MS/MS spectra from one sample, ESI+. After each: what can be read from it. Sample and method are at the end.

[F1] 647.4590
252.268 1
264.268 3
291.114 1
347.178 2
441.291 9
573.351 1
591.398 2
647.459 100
C42H64O3P+; most likely C42H63O3P as [M+H]+. No structure assigned.
Ranked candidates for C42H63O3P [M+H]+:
Irgafos 168, CC(C)(C)c1ccc(OP(Oc2ccc(C(C)(C)C)cc2C(C)(C)C)Oc2ccc(C(C)(C)C)cc2C(C)(C)C)c(C(C)(C)C)c1: 0.40
tris(3,5-ditert-butylphenyl) phosphite, CC(C)(C)c1cc(OP(Oc2cc(C(C)(C)C)cc(C(C)(C)C)c2)Oc2cc(C(C)(C)C)cc(C(C)(C)C)c2)cc(C(C)(C)C)c1: 0.03
something else: 0.57
Peak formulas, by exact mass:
291.114 = C16H20O3P+
591.398 = C38H56O3P+ loss of C4H8
647.459 = C42H64O3P+ precursor

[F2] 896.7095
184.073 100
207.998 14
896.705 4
Lipid: PC 44:3 (C52H98NO8P, [M+H]+). Sum composition; the individual chains are not resolved.
Peak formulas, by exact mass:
184.073 = C5H15NO4P+
896.705 = C52H99NO8P+ precursor

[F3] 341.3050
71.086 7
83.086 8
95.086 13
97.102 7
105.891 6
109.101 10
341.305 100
Composition C21H41O3+; not identified further.
Peak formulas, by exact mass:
71.086 = C5H11+
83.086 = C6H11+
95.086 = C7H11+
97.102 = C7H13+
109.101 = C8H13+
341.305 = C21H41O3+ precursor

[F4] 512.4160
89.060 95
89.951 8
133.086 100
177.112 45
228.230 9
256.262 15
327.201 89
C26H58NO8+; most likely C26H54O8 as [M+NH4]+. No structure assigned.
Ranked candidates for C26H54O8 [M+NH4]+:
Dodecylheptaglycol, CCCCCCCCCCCCOCCOCCOCCOCCOCCOCCOCCO: 0.30
CCCCCCCCCCC(C)OCCOCCOCCOCCOCCOCCOCCO (in silico): 0.05
something else: 0.65
Peak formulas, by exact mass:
89.060 = C4H9O2+
133.086 = C6H13O3+
177.112 = C8H17O4+
327.201 = C14H31O8+

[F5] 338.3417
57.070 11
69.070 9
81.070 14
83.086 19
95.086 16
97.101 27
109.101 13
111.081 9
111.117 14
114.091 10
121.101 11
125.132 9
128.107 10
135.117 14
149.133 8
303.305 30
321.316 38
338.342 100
FA 22:1 amide, C22H43NO, [M+H]+ (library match). Double-bond position and branching are not determined.
Peak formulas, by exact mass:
57.070 = C4H9+
69.070 = C5H9+
81.070 = C6H9+
83.086 = C6H11+
95.086 = C7H11+
97.101 = C7H13+
109.101 = C8H13+
111.081 = C7H11O+
111.117 = C8H15+
114.091 = C6H12NO+
121.101 = C9H13+
125.132 = C9H17+
128.107 = C7H14NO+
135.117 = C10H15+
149.133 = C11H17+
303.305 = C22H39+ loss of H2O + NH3
321.316 = C22H41O+ loss of NH3
338.342 = C22H44NO+ precursor

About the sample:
Source: Homo sapiens
Acquired on: Thermo Q Exactive Orbitrap
Run details: extract: butanol-methanol 1:1; genotype: THEM6 knockout 1 (CRISPR); strain: 22Rv1; material: prostate cancer cells; chromatography: Reversed phase; Acquity CSH C18 (100 x 2.1mm, 1.7um); condition: 22rv1_T6_KO1
Dataset: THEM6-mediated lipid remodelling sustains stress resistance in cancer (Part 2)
